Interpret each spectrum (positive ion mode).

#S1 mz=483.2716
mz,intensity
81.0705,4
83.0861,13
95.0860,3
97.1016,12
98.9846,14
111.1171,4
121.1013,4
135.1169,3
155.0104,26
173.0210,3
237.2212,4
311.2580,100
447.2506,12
C22H44O9P+; most likely C22H43O9P as [M+H]+. No structure assigned. Likely class: Glycerophospholipids. It comes off at 627 s.
Assigned peaks: 83.0861 C6H11+; 97.1016 C7H13+; 98.9846 H4O4P+; 155.0104 C3H8O5P+; 237.2212 C16H29O+; 311.2580 C19H35O3+ (loss of C3H9O6P); 447.2506 C22H40O7P+ (loss of 2 H2O)

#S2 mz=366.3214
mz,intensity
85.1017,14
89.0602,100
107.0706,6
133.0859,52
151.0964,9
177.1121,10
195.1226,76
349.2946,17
C19H44NO5+; most likely C19H40O5 as [M+NH4]+. No structure assigned. Likely class: Organooxygen compounds. It comes off at 637 s.
Assigned peaks: 85.1017 C6H13+; 107.0706 C4H11O3+; 151.0964 C6H15O4+; 195.1226 C8H19O5+ (loss of C11H25N); 349.2946 C19H41O5+ (loss of NH3)
Structure candidates for C19H40O5 [M+NH4]+, most likely first: 2-[2-[2-(2-undecoxyethoxy)ethoxy]ethoxy]ethanol, CCCCCCCCCCCOCCOCCOCCOCCO (49%); none of these (51%)

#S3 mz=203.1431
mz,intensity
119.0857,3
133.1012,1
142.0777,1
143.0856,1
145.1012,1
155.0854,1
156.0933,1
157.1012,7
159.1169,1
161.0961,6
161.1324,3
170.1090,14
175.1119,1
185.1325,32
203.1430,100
Composition C14H19O+; not identified further. It comes off at 622 s.
Assigned peaks: 119.0857 C9H11+ (loss of C5H8O); 143.0856 C11H11+ (loss of C3H8O); 157.1012 C12H13+ (loss of C2H6O); 161.0961 C11H13O+ (loss of C3H6); 161.1324 C12H17+ (loss of C2H2O); 170.1090 C13H14+•; 185.1325 C14H17+ (loss of H2O); 203.1430 C14H19O+ (precursor)

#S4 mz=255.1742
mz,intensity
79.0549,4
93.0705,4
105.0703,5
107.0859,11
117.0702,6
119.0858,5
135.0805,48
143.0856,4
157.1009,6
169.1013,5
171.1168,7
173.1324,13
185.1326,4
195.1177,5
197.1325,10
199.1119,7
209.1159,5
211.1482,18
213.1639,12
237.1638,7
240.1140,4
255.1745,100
Composition C18H23O+; not identified further. It comes off at 641 s.
Assigned peaks: 79.0549 C6H7+ (loss of C12H16O); 93.0705 C7H9+ (loss of C11H14O); 105.0703 C8H9+ (loss of C10H14O); 107.0859 C8H11+ (loss of C10H12O); 117.0702 C9H9+ (loss of C9H14O); 119.0858 C9H11+ (loss of C9H12O); 135.0805 C9H11O+ (loss of C9H12); 143.0856 C11H11+ (loss of C7H12O); 157.1009 C12H13+ (loss of C6H10O); 169.1013 C13H13+ (loss of C5H10O); 171.1168 C13H15+ (loss of C5H8O); 173.1324 C13H17+ (loss of C5H6O); 185.1326 C14H17+ (loss of C4H6O); 195.1177 C15H15+ (loss of C3H8O); 197.1325 C15H17+ (loss of C3H6O); 199.1119 C14H15O+ (loss of C4H8); 211.1482 C16H19+ (loss of C2H4O); 213.1639 C16H21+ (loss of C2H2O); 237.1638 C18H21+ (loss of H2O); 255.1745 C18H23O+ (precursor)

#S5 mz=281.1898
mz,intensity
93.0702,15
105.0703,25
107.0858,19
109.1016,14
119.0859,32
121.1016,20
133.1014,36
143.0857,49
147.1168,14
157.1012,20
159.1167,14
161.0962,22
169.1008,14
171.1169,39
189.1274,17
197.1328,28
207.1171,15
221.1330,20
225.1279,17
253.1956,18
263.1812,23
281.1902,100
Composition C20H25O+; not identified further. It comes off at 645 s.
Assigned peaks: 93.0702 C7H9+ (loss of C13H16O); 105.0703 C8H9+ (loss of C12H16O); 107.0858 C8H11+ (loss of C12H14O); 109.1016 C8H13+ (loss of C12H12O); 119.0859 C9H11+ (loss of C11H14O); 121.1016 C9H13+ (loss of C11H12O); 133.1014 C10H13+ (loss of C10H12O); 143.0857 C11H11+ (loss of C9H14O); 147.1168 C11H15+ (loss of C9H10O); 157.1012 C12H13+ (loss of C8H12O); 159.1167 C12H15+ (loss of C8H10O); 161.0962 C11H13O+ (loss of C9H12); 169.1008 C13H13+ (loss of C7H12O); 171.1169 C13H15+ (loss of C7H10O); 189.1274 C13H17O+ (loss of C7H8); 197.1328 C15H17+ (loss of C5H8O); 207.1171 C16H15+ (loss of C4H10O); 221.1330 C17H17+ (loss of C3H8O); 225.1279 C16H17O+ (loss of C4H8); 253.1956 C19H25+ (loss of CO); 263.1812 C20H23+ (loss of H2O); 281.1902 C20H25O+ (precursor)

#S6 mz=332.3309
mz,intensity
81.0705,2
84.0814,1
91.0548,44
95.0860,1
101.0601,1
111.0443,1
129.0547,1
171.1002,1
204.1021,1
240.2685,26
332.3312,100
[M]+ of C23H42N: Benzyl-dimethyl-tetradecylammonium, CCCCCCCCCCCCCC[N+](C)(C)Cc1ccccc1, or an isomer much like it. It comes off at 626 s.
Assigned peaks: 81.0705 C6H9+; 91.0548 C7H7+; 240.2685 C16H34N+ (loss of C7H8); 332.3312 C23H42N+ (precursor)
Structure candidates for C23H42N [M]+, most likely first: Benzyl-dimethyl-tetradecylammonium, CCCCCCCCCCCCCC[N+](C)(C)Cc1ccccc1 (95%); none of these (5%)

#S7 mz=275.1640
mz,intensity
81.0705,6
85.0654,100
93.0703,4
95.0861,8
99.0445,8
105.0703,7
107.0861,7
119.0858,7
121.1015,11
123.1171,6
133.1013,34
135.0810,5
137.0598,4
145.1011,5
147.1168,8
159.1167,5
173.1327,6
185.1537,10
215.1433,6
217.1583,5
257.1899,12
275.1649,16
Composition C17H23O3+; not identified further. It comes off at 633 s.
Assigned peaks: 81.0705 C6H9+ (loss of C11H14O3); 85.0654 C5H9O+ (loss of C12H14O2); 93.0703 C7H9+ (loss of C10H14O3); 95.0861 C7H11+ (loss of C10H12O3); 99.0445 C5H7O2+ (loss of C12H16O); 105.0703 C8H9+ (loss of C9H14O3); 107.0861 C8H11+ (loss of C9H12O3); 119.0858 C9H11+ (loss of C8H12O3); 121.1015 C9H13+ (loss of C8H10O3); 123.1171 C9H15+ (loss of C8H8O3); 133.1013 C10H13+ (loss of C7H10O3); 135.0810 C9H11O+ (loss of C8H12O2); 137.0598 C8H9O2+ (loss of C9H14O); 145.1011 C11H13+ (loss of C6H10O3); 147.1168 C11H15+ (loss of C6H8O3); 159.1167 C12H15+ (loss of C5H8O3); 173.1327 C13H17+ (loss of C4H6O3); 215.1433 C15H19O+ (loss of C2H4O2); 275.1649 C17H23O3+ (precursor)

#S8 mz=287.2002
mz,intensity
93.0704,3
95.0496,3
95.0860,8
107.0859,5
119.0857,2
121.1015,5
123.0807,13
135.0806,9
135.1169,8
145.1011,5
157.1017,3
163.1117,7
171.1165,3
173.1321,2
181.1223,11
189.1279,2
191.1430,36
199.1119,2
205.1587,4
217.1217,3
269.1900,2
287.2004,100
Composition C19H27O2+; not identified further. It comes off at 653 s.
Assigned peaks: 93.0704 C7H9+ (loss of C12H18O2); 95.0496 C6H7O+ (loss of C13H20O); 95.0860 C7H11+ (loss of C12H16O2); 107.0859 C8H11+ (loss of C11H16O2); 119.0857 C9H11+ (loss of C10H16O2); 121.1015 C9H13+ (loss of C10H14O2); 123.0807 C8H11O+ (loss of C11H16O); 135.0806 C9H11O+ (loss of C10H16O); 135.1169 C10H15+ (loss of C9H12O2); 145.1011 C11H13+ (loss of C8H14O2); 157.1017 C12H13+ (loss of C7H14O2); 163.1117 C11H15O+ (loss of C8H12O); 171.1165 C13H15+ (loss of C6H12O2); 173.1321 C13H17+ (loss of C6H10O2); 181.1223 C11H17O2+ (loss of C8H10); 189.1279 C13H17O+ (loss of C6H10O); 191.1430 C13H19O+ (loss of C6H8O); 199.1119 C14H15O+ (loss of C5H12O); 205.1587 C14H21O+ (loss of C5H6O); 269.1900 C19H25O+ (loss of H2O); 287.2004 C19H27O2+ (precursor)

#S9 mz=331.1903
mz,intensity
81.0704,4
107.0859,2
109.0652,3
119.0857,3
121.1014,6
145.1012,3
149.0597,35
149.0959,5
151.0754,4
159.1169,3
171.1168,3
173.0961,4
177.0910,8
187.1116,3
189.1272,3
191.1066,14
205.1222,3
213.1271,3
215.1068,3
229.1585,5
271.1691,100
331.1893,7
Composition C20H27O4+; not identified further. It comes off at 622 s.
Assigned peaks: 121.1014 C9H13+; 149.0597 C9H9O2+ (loss of C11H18O2); 149.0959 C10H13O+ (loss of C10H14O3); 177.0910 C11H13O2+ (loss of C9H14O2); 191.1066 C12H15O2+ (loss of C8H12O2); 229.1585 C16H21O+ (loss of C4H6O3); 271.1691 C18H23O2+ (loss of C2H4O2); 331.1893 C20H27O4+ (precursor)

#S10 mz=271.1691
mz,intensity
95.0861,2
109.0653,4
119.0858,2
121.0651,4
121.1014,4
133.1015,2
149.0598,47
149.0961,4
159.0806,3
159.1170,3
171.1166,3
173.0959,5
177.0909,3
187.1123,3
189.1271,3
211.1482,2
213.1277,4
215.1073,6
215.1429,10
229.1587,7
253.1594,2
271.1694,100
Composition C18H23O2+; not identified further. It comes off at 643 s.
Assigned peaks: 95.0861 C7H11+ (loss of C11H12O2); 109.0653 C7H9O+ (loss of C11H14O); 119.0858 C9H11+ (loss of C9H12O2); 121.0651 C8H9O+ (loss of C10H14O); 121.1014 C9H13+ (loss of C9H10O2); 133.1015 C10H13+ (loss of C8H10O2); 149.0598 C9H9O2+ (loss of C9H14); 149.0961 C10H13O+ (loss of C8H10O); 159.0806 C11H11O+ (loss of C7H12O); 159.1170 C12H15+ (loss of C6H8O2); 171.1166 C13H15+ (loss of C5H8O2); 173.0959 C12H13O+ (loss of C6H10O); 177.0909 C11H13O2+ (loss of C7H10); 187.1123 C13H15O+ (loss of C5H8O); 189.1271 C13H17O+ (loss of C5H6O); 211.1482 C16H19+ (loss of C2H4O2); 213.1277 C15H17O+ (loss of C3H6O); 215.1073 C14H15O2+ (loss of C4H8); 215.1429 C15H19O+ (loss of C3H4O); 229.1587 C16H21O+ (loss of C2H2O); 253.1594 C18H21O+ (loss of H2O); 271.1694 C18H23O2+ (precursor)

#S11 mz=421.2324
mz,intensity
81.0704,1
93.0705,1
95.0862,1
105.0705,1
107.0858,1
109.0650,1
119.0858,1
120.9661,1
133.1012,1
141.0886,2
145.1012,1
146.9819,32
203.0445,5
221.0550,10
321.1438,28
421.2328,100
C18H39NaO7P+; most likely C18H39O7P as [M+Na]+. No structure assigned. It comes off at 624 s.
Assigned peaks: 141.0886 C6H14NaO2+; 146.9819 C2H5NaO4P+; 203.0445 C6H13NaO4P+; 221.0550 C6H15NaO5P+; 321.1438 C12H27NaO6P+ (loss of C6H12O); 421.2328 C18H39NaO7P+ (precursor)
Structure candidates for C18H39O7P [M+Na]+, most likely first: Tri(butoxyethyl)phosphate, CCCCOCCOP(=O)(OCCOCCCC)OCCOCCCC (17%); none of these (83%)

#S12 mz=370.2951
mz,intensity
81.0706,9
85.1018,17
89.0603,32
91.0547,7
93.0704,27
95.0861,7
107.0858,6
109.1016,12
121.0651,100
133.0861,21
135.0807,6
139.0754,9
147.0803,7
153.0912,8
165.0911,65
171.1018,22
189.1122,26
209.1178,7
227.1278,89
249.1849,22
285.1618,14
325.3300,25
C21H40NO4+; most likely C21H36O4 as [M+NH4]+. No structure assigned. It comes off at 644 s.
Assigned peaks: 81.0706 C6H9+; 85.1018 C6H13+; 91.0547 C7H7+; 93.0704 C7H9+; 95.0861 C7H11+; 107.0858 C8H11+; 109.1016 C8H13+; 121.0651 C8H9O+; 135.0807 C9H11O+; 139.0754 C8H11O2+; 147.0803 C10H11O+; 153.0912 C9H13O2+; 165.0911 C10H13O2+; 171.1018 C9H15O3+ (loss of C12H25NO); 189.1122 C9H17O4+ (loss of C12H23N); 227.1278 C12H19O4+ (loss of C9H21N)
Structure candidates for C21H36O4 [M+NH4]+, most likely first: CCCCCCC(C)(C)c1ccc(OCCOCCOCCO)cc1 (29%); none of these (71%)

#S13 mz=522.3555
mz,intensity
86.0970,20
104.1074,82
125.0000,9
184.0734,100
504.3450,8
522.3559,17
lysophosphatidylcholine; LPC 18:1; C26H52NO7P; [M+H]+. It comes off at 622 s.
Assigned peaks: 86.0970 C5H12N+; 104.1074 C5H14NO+; 125.0000 C2H6O4P+; 184.0734 C5H15NO4P+; 504.3450 C26H51NO6P+ (loss of H2O); 522.3559 C26H53NO7P+ (precursor)

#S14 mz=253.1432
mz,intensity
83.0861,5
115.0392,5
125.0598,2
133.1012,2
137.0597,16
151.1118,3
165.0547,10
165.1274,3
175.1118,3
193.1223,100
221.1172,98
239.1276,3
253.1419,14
C14H21O4+; most likely C14H20O4 as [M+H]+. No structure assigned. It comes off at 632 s.
Assigned peaks: 83.0861 C6H11+ (loss of C8H10O4); 115.0392 C5H7O3+ (loss of C9H14O); 137.0597 C8H9O2+ (loss of C6H12O2); 165.0547 C9H9O3+ (loss of C5H12O); 193.1223 C12H17O2+ (loss of C2H4O2); 221.1172 C13H17O3+ (loss of CH4O); 253.1419 C14H21O4+ (precursor)
Structure candidates for C14H20O4 [M+H]+, most likely first: COC(=O)CCC(=O)C1=C(C)C(=O)CCC1(C)C (in silico) (9%); COC(=O)C1(C)CC2C(=O)CC1(C)C(=O)C2(C)C (7%); none of these (84%)

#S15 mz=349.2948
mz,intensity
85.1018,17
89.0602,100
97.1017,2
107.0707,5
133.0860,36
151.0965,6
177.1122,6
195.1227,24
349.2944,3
Composition C19H41O5+; not identified further. It comes off at 637 s.
Assigned peaks: 85.1018 C6H13+; 107.0707 C4H11O3+; 151.0965 C6H15O4+ (loss of C13H26O); 195.1227 C8H19O5+ (loss of C11H22); 349.2944 C19H41O5+ (precursor)

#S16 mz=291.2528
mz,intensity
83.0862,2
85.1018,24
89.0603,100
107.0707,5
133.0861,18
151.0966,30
Composition C16H35O4+; not identified further. It comes off at 621 s.
Assigned peaks: 85.1018 C6H13+; 107.0707 C4H11O3+ (loss of C12H24O); 151.0966 C6H15O4+ (loss of C10H20)

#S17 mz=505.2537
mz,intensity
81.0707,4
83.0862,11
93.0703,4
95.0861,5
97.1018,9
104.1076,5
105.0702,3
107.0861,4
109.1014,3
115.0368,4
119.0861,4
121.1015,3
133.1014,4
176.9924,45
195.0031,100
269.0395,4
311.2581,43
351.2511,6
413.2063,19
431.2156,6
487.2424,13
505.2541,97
Lipid LPG 16:1 (C22H43O9P, [M+Na]+); chains and positions are not fixed. It comes off at 629 s.
Assigned peaks: 81.0707 C6H9+; 83.0862 C6H11+; 95.0861 C7H11+; 97.1018 C7H13+; 176.9924 C3H7NaO5P+; 195.0031 C3H9NaO6P+; 311.2581 C19H35O3+ (loss of C3H8NaO6P); 351.2511 C19H36NaO4+ (loss of C3H7O5P); 413.2063 C19H35NaO6P+ (loss of C3H8O3); 505.2541 C22H43NaO9P+ (precursor)

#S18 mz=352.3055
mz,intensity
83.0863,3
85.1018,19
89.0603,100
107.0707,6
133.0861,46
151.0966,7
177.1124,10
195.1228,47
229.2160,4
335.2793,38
C18H42NO5+; most likely C18H38O5 as [M+NH4]+. No structure assigned. It comes off at 621 s.
Assigned peaks: 85.1018 C6H13+; 107.0707 C4H11O3+; 151.0966 C6H15O4+; 195.1228 C8H19O5+ (loss of C10H23N); 335.2793 C18H39O5+ (loss of NH3)
Structure candidates for C18H38O5 [M+NH4]+, most likely first: 2-[2-[2-(2-decoxyethoxy)ethoxy]ethoxy]ethanol, CCCCCCCCCCOCCOCCOCCOCCO (37%); 2-[2-[2-[2-(8-methylnonoxy)ethoxy]ethoxy]ethoxy]ethanol, CC(C)CCCCCCCOCCOCCOCCOCCO (5%); none of these (58%)

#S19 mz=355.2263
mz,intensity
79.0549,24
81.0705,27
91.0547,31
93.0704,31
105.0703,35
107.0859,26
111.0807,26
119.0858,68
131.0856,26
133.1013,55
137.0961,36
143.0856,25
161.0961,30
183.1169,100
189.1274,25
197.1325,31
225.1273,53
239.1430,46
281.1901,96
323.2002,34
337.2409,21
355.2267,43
Composition C23H31O3+; not identified further. It comes off at 640 s.
Assigned peaks: 79.0549 C6H7+; 81.0705 C6H9+; 91.0547 C7H7+; 93.0704 C7H9+; 105.0703 C8H9+; 107.0859 C8H11+; 111.0807 C7H11O+; 119.0858 C9H11+; 131.0856 C10H11+; 133.1013 C10H13+; 137.0961 C9H13O+; 143.0856 C11H11+; 161.0961 C11H13O+ (loss of C12H18O2); 183.1169 C14H15+ (loss of C9H16O3); 189.1274 C13H17O+ (loss of C10H14O2); 197.1325 C15H17+ (loss of C8H14O3); 225.1273 C16H17O+ (loss of C7H14O2); 239.1430 C17H19O+ (loss of C6H12O2); 281.1901 C20H25O+ (loss of C3H6O2); 323.2002 C22H27O2+ (loss of CH4O); 355.2267 C23H31O3+ (precursor)

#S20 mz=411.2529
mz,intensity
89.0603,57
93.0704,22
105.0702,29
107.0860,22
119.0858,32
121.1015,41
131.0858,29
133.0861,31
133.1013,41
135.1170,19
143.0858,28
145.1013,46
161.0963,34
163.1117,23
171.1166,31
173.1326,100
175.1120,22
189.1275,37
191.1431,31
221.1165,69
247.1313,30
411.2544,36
Composition C26H35O4+; not identified further. It comes off at 629 s.
Assigned peaks: 93.0704 C7H9+; 105.0702 C8H9+; 107.0860 C8H11+; 119.0858 C9H11+; 121.1015 C9H13+; 131.0858 C10H11+; 133.1013 C10H13+; 135.1170 C10H15+; 143.0858 C11H11+; 145.1013 C11H13+; 161.0963 C11H13O+; 163.1117 C11H15O+; 171.1166 C13H15+; 173.1326 C13H17+; 175.1120 C12H15O+; 189.1275 C13H17O+; 191.1431 C13H19O+; 411.2544 C26H35O4+ (precursor)

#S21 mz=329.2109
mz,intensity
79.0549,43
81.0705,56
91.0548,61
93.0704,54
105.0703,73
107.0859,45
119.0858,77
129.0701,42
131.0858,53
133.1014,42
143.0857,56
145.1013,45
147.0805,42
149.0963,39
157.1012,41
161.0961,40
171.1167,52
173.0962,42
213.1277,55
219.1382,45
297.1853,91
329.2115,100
Composition C21H29O3+; not identified further. It comes off at 628 s.
Assigned peaks: 79.0549 C6H7+; 81.0705 C6H9+; 91.0548 C7H7+; 93.0704 C7H9+; 105.0703 C8H9+; 107.0859 C8H11+; 119.0858 C9H11+; 129.0701 C10H9+; 131.0858 C10H11+ (loss of C11H18O3); 133.1014 C10H13+ (loss of C11H16O3); 143.0857 C11H11+ (loss of C10H18O3); 145.1013 C11H13+ (loss of C10H16O3); 147.0805 C10H11O+ (loss of C11H18O2); 149.0963 C10H13O+ (loss of C11H16O2); 157.1012 C12H13+ (loss of C9H16O3); 161.0961 C11H13O+ (loss of C10H16O2); 171.1167 C13H15+ (loss of C8H14O3); 173.0962 C12H13O+ (loss of C9H16O2); 213.1277 C15H17O+ (loss of C6H12O2); 219.1382 C14H19O2+ (loss of C7H10O); 297.1853 C20H25O2+ (loss of CH4O); 329.2115 C21H29O3+ (precursor)

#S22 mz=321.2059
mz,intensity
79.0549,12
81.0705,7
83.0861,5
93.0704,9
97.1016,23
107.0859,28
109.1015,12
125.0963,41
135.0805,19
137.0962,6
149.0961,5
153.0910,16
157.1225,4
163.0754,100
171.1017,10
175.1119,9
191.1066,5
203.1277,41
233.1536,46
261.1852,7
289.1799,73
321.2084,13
C19H29O4+; most likely C19H28O4 as [M+H]+. No structure assigned. It comes off at 651 s.
Assigned peaks: 79.0549 C6H7+; 81.0705 C6H9+; 83.0861 C6H11+; 93.0704 C7H9+; 97.1016 C7H13+; 107.0859 C8H11+; 109.1015 C8H13+; 125.0963 C8H13O+ (loss of C11H16O3); 135.0805 C9H11O+ (loss of C10H18O3); 137.0962 C9H13O+ (loss of C10H16O3); 149.0961 C10H13O+ (loss of C9H16O3); 153.0910 C9H13O2+ (loss of C10H16O2); 157.1225 C9H17O2+ (loss of C10H12O2); 163.0754 C10H11O2+ (loss of C9H18O2); 171.1017 C9H15O3+ (loss of C10H14O); 175.1119 C12H15O+ (loss of C7H14O3); 191.1066 C12H15O2+ (loss of C7H14O2); 203.1277 C10H19O4+ (loss of C9H10); 233.1536 C15H21O2+ (loss of C4H8O2); 261.1852 C17H25O2+ (loss of C2H4O2); 289.1799 C18H25O3+ (loss of CH4O); 321.2084 C19H29O4+ (precursor)

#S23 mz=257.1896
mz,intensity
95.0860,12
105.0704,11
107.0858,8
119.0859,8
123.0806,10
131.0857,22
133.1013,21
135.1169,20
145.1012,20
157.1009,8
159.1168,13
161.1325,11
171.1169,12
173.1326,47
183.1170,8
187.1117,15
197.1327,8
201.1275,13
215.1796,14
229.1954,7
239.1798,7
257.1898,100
Composition C18H25O+; not identified further. It comes off at 641 s.
Assigned peaks: 95.0860 C7H11+ (loss of C11H14O); 105.0704 C8H9+ (loss of C10H16O); 107.0858 C8H11+ (loss of C10H14O); 119.0859 C9H11+ (loss of C9H14O); 123.0806 C8H11O+ (loss of C10H14); 131.0857 C10H11+ (loss of C8H14O); 133.1013 C10H13+ (loss of C8H12O); 135.1169 C10H15+ (loss of C8H10O); 145.1012 C11H13+ (loss of C7H12O); 157.1009 C12H13+ (loss of C6H12O); 159.1168 C12H15+ (loss of C6H10O); 161.1325 C12H17+ (loss of C6H8O); 171.1169 C13H15+ (loss of C5H10O); 173.1326 C13H17+ (loss of C5H8O); 183.1170 C14H15+ (loss of C4H10O); 187.1117 C13H15O+ (loss of C5H10); 197.1327 C15H17+ (loss of C3H8O); 201.1275 C14H17O+ (loss of C4H8); 215.1796 C16H23+ (loss of C2H2O); 229.1954 C17H25+ (loss of CO); 239.1798 C18H23+ (loss of H2O); 257.1898 C18H25O+ (precursor)

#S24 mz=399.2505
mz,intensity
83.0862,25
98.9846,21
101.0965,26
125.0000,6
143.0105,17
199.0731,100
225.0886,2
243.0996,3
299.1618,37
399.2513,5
C18H39O7P, seen as [M+H]+. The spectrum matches Tri(butoxyethyl)phosphate, CCCCOCCOP(=O)(OCCOCCCC)OCCOCCCC (MSI level 2). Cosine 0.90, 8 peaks. It comes off at 624 s.
Assigned peaks: 83.0862 C6H11+; 98.9846 H4O4P+; 101.0965 C6H13O+ (*CCOCCCC); 125.0000 C2H6O4P+; 143.0105 C2H8O5P+; 199.0731 C6H16O5P+; 225.0886 C8H18O5P+ (loss of C10H22O2); 243.0996 C8H20O6P+ (loss of C10H20O); 299.1618 C12H28O6P+ (*OP(=O)(OCCOCCCC)OCCOCCCC); 399.2513 C18H40O7P+ (precursor)

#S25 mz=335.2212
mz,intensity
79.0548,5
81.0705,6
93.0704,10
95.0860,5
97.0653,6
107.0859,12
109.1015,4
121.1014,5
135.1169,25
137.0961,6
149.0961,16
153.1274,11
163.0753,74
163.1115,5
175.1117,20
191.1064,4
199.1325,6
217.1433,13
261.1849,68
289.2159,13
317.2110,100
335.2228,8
Composition C20H31O4+; not identified further. It comes off at 637 s.
Assigned peaks: 79.0548 C6H7+; 81.0705 C6H9+; 93.0704 C7H9+; 95.0860 C7H11+; 97.0653 C6H9O+; 107.0859 C8H11+; 109.1015 C8H13+; 121.1014 C9H13+; 135.1169 C10H15+; 137.0961 C9H13O+ (loss of C11H18O3); 149.0961 C10H13O+ (loss of C10H18O3); 153.1274 C10H17O+ (loss of C10H14O3); 163.0753 C10H11O2+ (loss of C10H20O2); 163.1115 C11H15O+ (loss of C9H16O3); 175.1117 C12H15O+ (loss of C8H16O3); 191.1064 C12H15O2+ (loss of C8H16O2); 199.1325 C11H19O3+ (loss of C9H12O); 217.1433 C11H21O4+ (loss of C9H10); 261.1849 C17H25O2+ (loss of C3H6O2); 289.2159 C19H29O2+ (loss of CH2O2); 317.2110 C20H29O3+ (loss of H2O); 335.2228 C20H31O4+ (precursor)

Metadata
Source given for the study: environmental samples
Mass spectrometer: Q Exactive
Preparation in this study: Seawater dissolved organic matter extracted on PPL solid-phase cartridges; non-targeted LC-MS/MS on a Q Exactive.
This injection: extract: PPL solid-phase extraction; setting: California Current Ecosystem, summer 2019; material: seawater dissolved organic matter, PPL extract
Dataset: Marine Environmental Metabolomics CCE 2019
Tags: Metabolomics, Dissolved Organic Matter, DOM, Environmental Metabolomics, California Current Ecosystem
